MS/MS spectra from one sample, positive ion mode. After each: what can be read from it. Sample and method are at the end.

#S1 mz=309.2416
55.054	23	C4H7+
57.070	23	C4H9+
67.054	70	C5H7+
69.070	63	C5H9+
79.054	36	C6H7+
81.070	100	C6H9+
83.085	34	C6H11+
91.054	33	C7H7+
93.070	95	C7H9+
95.085	60	C7H11+
97.065	22	C6H9O+
105.070	52	C8H9+
107.085	57	C8H11+
109.101	38	C8H13+
119.085	53	C9H11+
121.101	64
123.116	23	C9H15+
125.059	26	C7H9O2+
131.085	27	C10H11+
133.101	64
135.080	29	C9H11O+
135.117	32	C10H15+
145.101	23	C11H13+
147.080	24	C10H11O+
147.117	52	C11H15+
149.132	26	C11H17+
157.101	23	C12H13+
161.096	24	C11H13O+
161.132	37	C12H17+
171.116	34
175.111	32
175.148	39	C13H19+
217.195	84	C16H25+ loss of C3H8O3
241.195	43	C18H25+ loss of CH8O3
259.205	62	C18H27O+ loss of CH6O2
291.231	46	C19H31O2+ loss of H2O
Call: Ion formula C19H33O3+; adduct and structure open. (p = 1.00). Eluted at 6.2 min.

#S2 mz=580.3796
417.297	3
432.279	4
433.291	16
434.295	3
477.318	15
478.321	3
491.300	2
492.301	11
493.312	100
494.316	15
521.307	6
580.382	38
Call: Unassigned. Eluted at 6.1 min.

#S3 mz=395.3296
57.070	2
69.070	9	C5H9+
71.049	100	C4H7O+
71.085	2
81.070	7	C6H9+
83.085	5	C6H11+
93.070	3
95.085	8	C7H11+
105.070	3
107.085	5	C8H11+
109.101	6	C8H13+
119.085	3
121.101	4
123.117	20	C9H15+
131.085	4	C10H11+
133.101	4
135.117	3
141.127	5	C9H17O+
145.101	9	C11H13+
147.117	5	C11H15+
157.101	3
159.116	15	C12H15+
161.132	4
173.132	4
185.132	3
187.148	3
199.148	4
213.164	2
239.179	3
251.179	3
252.186	4
253.194	3
255.210	9	C19H27+
307.241	3
377.320	7	C28H41+ loss of H2O
395.330	8	C28H43O+ precursor
Call: Ion formula C28H43O+; adduct and structure open. (p = 0.99). Eluted at 6.3 min.

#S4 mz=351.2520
55.054	12	C4H7+
57.034	11	C3H5O+
67.054	24	C5H7+
69.070	19	C5H9+
71.085	61	C5H11+
79.054	20	C6H7+
81.070	41	C6H9+
83.085	16	C6H11+
91.054	15	C7H7+
93.070	41	C7H9+
95.085	41	C7H11+
97.065	9	C6H9O+
99.080	48	C6H11O+
105.070	18	C8H9+
107.085	36	C8H11+
109.101	21	C8H13+
119.085	18	C9H11+
121.101	36
133.101	20
135.117	44	C10H15+
137.096	14	C9H13O+
145.101	11	C11H13+
147.117	17	C11H15+
149.132	19	C11H17+
151.111	29	C10H15O+
159.117	10	C12H15+
161.132	20	C12H17+
163.111	11	C11H15O+
177.127	11	C12H17O+
179.143	100	C12H19O+
259.205	9	C18H27O+ loss of C3H8O3
277.216	49	C18H29O2+ loss of C3H6O2
292.227	21
293.210	14	C18H29O3+ loss of C3H6O
310.237	9
351.253	47	C21H35O4+ precursor
Call: Ion formula C21H35O4+; adduct and structure open. (p = 1.00). Eluted at 6.2 min.

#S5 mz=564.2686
70.065	100	C4H8N+
71.068	2
96.081	7	C6H10N+
116.070	5	C5H10NO2+
120.080	17	C8H10N+
124.075	4
131.049	3
142.086	35	C7H12NO2+
146.060	3
246.112	3
250.122	3
268.133	26	C17H18NO2+
269.134	2
296.127	14	C18H18NO3+
365.185	36	C22H25N2O3+
366.188	5
393.180	4
396.179	19	C23H26NO5+
397.183	3
411.190	21	C23H27N2O5+
412.194	2
439.222	7	C25H31N2O5+
467.216	14	C26H31N2O6+ loss of C5H7NO
468.220	2
536.274	32	C30H38N3O6+ loss of CO
537.278	6
564.268	14	C31H38N3O7+ precursor
Call: C31H38N3O7+; most likely C31H37N3O7 as [M+H]+. No structure assigned. (p = 0.99). Eluted at 6.2 min.
Ranked candidates for C31H37N3O7 [M+H]+: CC1NC(=O)C(C(C)C)OC(=O)C(Cc2ccccc2)NC(=O)C(Cc2ccccc2)OC(=O)C2CCCN2C1=O (in silico) (0.18) | something else (0.82)

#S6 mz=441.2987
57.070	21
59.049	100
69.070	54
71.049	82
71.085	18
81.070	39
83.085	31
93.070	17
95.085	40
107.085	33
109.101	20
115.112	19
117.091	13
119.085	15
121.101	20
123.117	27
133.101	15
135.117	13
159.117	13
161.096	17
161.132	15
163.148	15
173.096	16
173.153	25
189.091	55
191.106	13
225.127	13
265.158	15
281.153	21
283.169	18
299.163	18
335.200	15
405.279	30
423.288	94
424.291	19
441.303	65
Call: No confident match or formula. Eluted at 6.3 min.

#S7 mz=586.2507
70.041	1
134.045	2	C4H8NO4+
138.052	5	C5H9NNaO2+
189.052	1
194.078	10	C8H13NNaO3+
219.074	12	C9H12N2NaO3+
220.078	1
235.068	1	C9H12N2NaO4+
291.131	19	C13H20N2NaO4+
292.134	1
318.109	2	C18H17NNaO3+
367.125	16	C18H20N2NaO5+
368.128	2
369.141	1	C18H22N2NaO5+
383.121	2	C18H20N2NaO6+
418.161	1
439.183	13	C22H28N2NaO6+
440.186	2
443.196	1
461.207	1
466.194	4	C23H29N3NaO6+
468.188	1	C26H27N3NaO4+
489.199	2	C26H30N2NaO6+ loss of C5H7NO
514.193	9	C27H29N3NaO6+ loss of C4H8O
515.197	2
530.188	1
558.255	1	C30H37N3NaO6+ loss of CO
586.251	100	C31H37N3NaO7+ precursor
Call: C31H37N3NaO7+; most likely C31H37N3O7 as [M+Na]+. No structure assigned. Likely class: Peptidomimetics. (p = 0.98). Eluted at 6.2 min.
Ranked candidates for C31H37N3O7 [M+Na]+: CC1NC(=O)C(C(C)C)OC(=O)C(Cc2ccccc2)NC(=O)C(Cc2ccccc2)OC(=O)C2CCCN2C1=O (in silico) (0.14) | something else (0.86)

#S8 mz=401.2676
67.054	28
81.070	74	C6H9+
83.049	22
93.070	47	C7H9+
95.085	100	C7H11+
105.070	41	C8H9+
107.085	65	C8H11+
109.101	72	C8H13+
119.085	54	C9H11+
121.101	53
123.080	37	C8H11O+
131.085	18	C10H11+
133.101	57
135.080	18	C9H11O+
135.117	35	C10H15+
145.101	43	C11H13+
147.117	36	C11H15+
149.096	19	C10H13O+
151.075	28	C9H11O2+
157.101	24	C12H13+
159.117	45	C12H15+
161.132	32	C12H17+
171.116	21	C13H15+
173.132	29	C13H17+
175.111	16	C12H15O+
177.091	19	C11H13O2+
187.148	17
189.127	16	C13H17O+
189.163	16
199.148	18	C15H19+
201.163	32
213.163	19
355.262	19
365.247	34	C25H33O2+ loss of 2 H2O
383.257	43	C25H35O3+ loss of H2O
401.269	85	C25H37O4+ precursor
Call: Level 3: related to the [M+H]+ ion of terpestacin, CC1=CCC2(C)C(=O)C(=O)C(=C(C)CO)C2CCC(C)C(O)CCC(C)=CCC1, with -H2 (-2.0157 Da). 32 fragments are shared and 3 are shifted. Likely C25H36O4, observed as [M+H]+. Probably two fewer hydrogens (one more ring or double bond); the site is not known. The scaffold is a hypothesis. Eluted at 6.1 min.

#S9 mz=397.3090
69.070	23	C5H9+
81.070	9	C6H9+
93.070	4
95.085	6	C7H11+
97.065	6	C6H9O+
99.080	5	C6H11O+
105.070	5	C8H9+
107.085	5	C8H11+
109.101	12	C8H13+
115.075	5	C6H11O2+
119.085	4	C9H11+
121.101	7
125.096	5	C8H13O+
131.085	3
133.101	7
135.116	7	C10H15+
143.085	6	C11H11+
145.101	7	C11H13+
147.116	18	C11H15+
149.132	6	C11H17+
157.101	12	C12H13+
159.116	12	C12H15+
161.132	12	C12H17+
171.116	7	C13H15+
173.132	4	C13H17+
175.148	4
181.122	6	C11H17O2+
197.132	4
213.163	4	C16H21+
215.179	16	C16H23+
253.194	100	C19H25+
254.198	12
271.205	5	C19H27O+
283.241	12	C21H31+
379.298	11	C27H39O+ loss of H2O
397.309	43	C27H41O2+ precursor
Call: Ion formula C27H41O2+; adduct and structure open. (p = 1.00). Eluted at 6.1 min.

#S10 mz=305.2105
55.018	4
67.054	6	C5H7+
69.033	5	C4H5O+
69.070	6	C5H9+
79.054	13	C6H7+
81.033	8	C5H5O+
81.070	13	C6H9+
91.054	4	C7H7+
93.070	19	C7H9+
95.049	5	C6H7O+
95.085	6	C7H11+
105.070	5	C8H9+
107.049	4
107.085	13	C8H11+
109.065	39	C7H9O+
113.059	100	C6H9O2+
114.063	11
117.070	5	C9H9+
119.085	6	C9H11+
121.064	3
121.101	9
131.085	3
133.101	3
135.117	10	C10H15+
137.059	66	C8H9O2+
138.063	3
145.101	9	C11H13+
147.116	3
159.116	3
163.111	31	C11H15O+
165.091	4
175.075	4
264.268	6
273.184	10	C18H25O2+ loss of CH4O
287.164	4
305.211	31	C19H29O3+ precursor
Call: Ion formula C19H29O3+; adduct and structure open. (p = 1.00). Eluted at 6.2 min.

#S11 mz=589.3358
69.033	5	C4H5O+
81.033	5	C5H5O+
81.070	6	C6H9+
85.028	5	C4H5O2+
93.070	5	C7H9+
95.085	9	C7H11+
107.085	7	C8H11+
109.028	8	C6H5O2+
109.101	6	C8H13+
119.085	6	C9H11+
121.101	7
127.039	9	C6H7O3+
133.101	5
135.117	9	C10H15+
145.101	4
147.116	8	C11H15+
149.132	5	C11H17+
151.075	5	C9H11O2+
159.116	4	C12H15+
161.132	4	C12H17+
163.148	5	C12H19+
185.132	5	C14H17+
187.060	8	C8H11O5+
201.163	7	C15H21+
203.179	5	C15H23+
213.127	5	C15H17O+
215.179	7	C16H23+
231.138	8	C15H19O2+
321.257	5	C24H33+
337.252	6	C24H33O+
339.267	5	C24H35O+
349.252	13	C25H33O+
367.262	37	C25H35O2+
368.266	6
385.273	100	C25H37O3+
386.276	14
Call: C33H49O9+; most likely C33H48O9 as [M+H]+. No structure assigned. (p = 0.91). Eluted at 6.2 min.

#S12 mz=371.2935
55.054	17	C4H7+
67.054	19	C5H7+
69.070	26	C5H9+
81.070	74	C6H9+
93.070	48	C7H9+
95.085	89	C7H11+
101.060	18	C5H9O2+
105.070	32	C8H9+
107.085	68	C8H11+
109.101	74	C8H13+
119.085	87	C9H11+
121.101	54
123.117	47	C9H15+
129.054	27
133.101	46
135.117	60	C10H15+
145.101	38	C11H13+
147.065	36
147.116	48	C11H15+
149.096	17	C10H13O+
149.132	60	C11H17+
157.101	22	C12H13+
159.116	57	C12H15+
161.132	44	C12H17+
163.148	32	C12H19+
171.117	19	C13H15+
173.132	33	C13H17+
175.148	19	C13H19+
185.132	17	C14H17+
187.148	18	C14H19+
199.148	25	C15H19+
201.163	21	C15H21+
255.210	72	C19H27+
353.245	28
353.282	68	C25H37O+ loss of H2O
371.293	100	C25H39O2+ precursor
Call: Ion formula C25H39O2+; adduct and structure open. (p = 1.00). Eluted at 6.2 min.

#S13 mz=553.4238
57.070	11	C4H9+
67.054	19	C5H7+
69.070	15	C5H9+
70.022	10
71.049	11	C4H7O+
81.070	35	C6H9+
83.085	11	C6H11+
93.070	27	C7H9+
95.085	28	C7H11+
105.070	14	C8H9+
107.085	23	C8H11+
109.028	20	C6H5O2+
109.101	16	C8H13+
119.085	26	C9H11+
121.101	20
123.117	14	C9H15+
131.086	14	C10H11+
133.101	14
135.117	16	C10H15+
145.101	15	C11H13+
147.117	14	C11H15+
159.116	13	C12H15+
163.148	11	C12H19+
171.116	14	C13H15+
173.132	12	C13H17+
187.059	10
199.147	10	C15H19+
277.216	11	C18H29O2+
351.194	15
367.263	10	C25H35O2+
399.326	14	C27H43O2+
439.357	22	C30H47O2+
513.278	22
517.403	12	C36H53O2+ loss of 2 H2O
535.407	12
553.424	100	C36H57O4+ precursor
Call: Ion formula C36H57O4+; adduct and structure open. (p = 0.98). Eluted at 6.1 min.

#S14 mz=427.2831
81.070	11	C6H9+
93.070	8	C7H9+
95.085	18	C7H11+
105.070	5	C8H9+
107.085	15	C8H11+
109.101	12	C8H13+
119.085	9	C9H11+
121.101	10
123.117	5	C9H15+
133.101	7
135.117	15	C10H15+
145.101	5	C11H13+
147.116	8	C11H15+
149.132	9	C11H17+
157.101	6	C12H13+
159.116	6	C12H15+
161.132	8	C12H17+
163.148	10	C12H19+
173.132	5	C13H17+
175.148	5	C13H19+
185.132	12	C14H17+
189.163	7	C14H21+
199.148	5	C15H19+
201.163	9	C15H21+
203.179	7	C15H23+
213.127	27	C15H17O+
215.179	5	C16H23+
231.137	8	C15H19O2+
321.256	13	C24H33+
339.267	6	C24H35O+ loss of C3H4O3
349.252	85	C25H33O+ loss of C2H6O3
350.255	16
367.262	100	C25H35O2+ loss of C2H4O2
368.266	17
385.273	11	C25H37O3+ loss of C2H2O
427.278	10	C27H39O4+ precursor
Call: Ion formula C27H39O4+; adduct and structure open. (p = 0.99). Eluted at 6.2 min.

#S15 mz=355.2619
67.054	29	C5H7+
69.070	26	C5H9+
81.070	87	C6H9+
83.085	24	C6H11+
93.070	38	C7H9+
95.085	100	C7H11+
97.101	18	C7H13+
105.070	23	C8H9+
107.085	55	C8H11+
109.101	77	C8H13+
119.085	36	C9H11+
121.101	60
123.117	37	C9H15+
133.101	36
135.117	56	C10H15+
137.132	19	C10H17+
145.101	17	C11H13+
147.117	37	C11H15+
149.132	43	C11H17+
159.116	24	C12H15+
161.132	41	C12H17+
163.148	36	C12H19+
173.132	23	C13H17+
175.148	24	C13H19+
187.148	15	C14H19+
189.163	19	C14H21+
191.143	14	C13H19O+
201.163	31	C15H21+
203.179	29	C15H23+
215.179	27	C16H23+
219.138	14	C14H19O2+
245.226	40	C18H29+
263.237	44	C18H31O+ loss of C6H4O
327.267	22	C23H35O+ loss of CO
337.252	19	C24H33O+ loss of H2O
355.262	58	C24H35O2+ precursor
Call: Ion formula C24H35O2+; adduct and structure open. (p = 1.00). Eluted at 6.2 min.

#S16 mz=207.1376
67.054	4	C5H7+
79.054	5	C6H7+
81.070	4	C6H9+
84.960	16
91.054	4	C7H7+
93.070	7	C7H9+
95.085	3
102.970	3
105.070	6	C8H9+
107.085	4	C8H11+
119.085	6	C9H11+ loss of C4H8O2
120.081	2
121.101	2
125.986	4
129.070	3
133.101	9
143.997	8
145.101	7	C11H13+ loss of C2H6O2
147.080	2
147.117	100	C11H15+ loss of C2H4O2
148.120	6
161.096	4
161.132	9	C12H17+ loss of CH2O2
167.012	4
171.116	30	C13H15+ loss of 2 H2O
172.120	2
175.112	3
189.127	28	C13H17O+ loss of H2O
190.130	2
207.138	53	C13H19O2+ precursor
Call: Ion formula C13H19O2+; adduct and structure open. (p = 1.00). Eluted at 6.1 min.

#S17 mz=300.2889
56.048	3
56.051	4
57.068	3
57.071	4
67.056	4
69.071	5
71.083	2
71.087	6
72.041	2
72.046	7
81.071	7
83.087	6
85.103	2
93.072	3
95.087	8
97.103	5
107.087	3
109.103	5
121.103	3
123.118	2
244.263	2
252.268	13	C17H34N+ loss of CH4O2
259.205	3
264.268	9	C18H34N+ loss of 2 H2O
282.278	100	C18H36NO+ loss of H2O
283.282	12
Call: C18H38NO2+; most likely C18H37NO2 as [M+H]+. No structure assigned. (p = 0.94). Eluted at 6.2 min.

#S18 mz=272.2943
55.054	1
57.070	10	C4H9+
62.060	19	C2H8NO+
69.070	1
71.085	8	C5H11+
81.070	1	C6H9+
85.101	5	C6H13+
95.085	1	C7H11+
105.070	1
133.101	1
135.117	1
145.101	1
157.101	1
159.117	1
159.193	1
177.055	1
193.050	1
227.070	1
231.174	3
241.049	1
245.117	1
253.194	1
254.198	1
254.283	1
255.064	1
258.051	1
272.294	100	C17H38NO+ precursor
Call: C17H38NO+; most likely C17H37NO as [M+H]+. No structure assigned. (p = 0.95). Eluted at 6.2 min.
Ranked candidates for C17H37NO [M+H]+: CCCCCCCCCCCCCC(C)NCCO (in silico) (0.12) | 2-pentadecoxyethanamine, CCCCCCCCCCCCCCCOCCN (0.10) | something else (0.78)

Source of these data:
Sample origin: Alternaria
Acquired on: Q Exactive
Sample: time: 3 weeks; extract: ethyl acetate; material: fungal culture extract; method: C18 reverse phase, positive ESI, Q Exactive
Project: Chemical and Genetic Fungal Diversity
Accession: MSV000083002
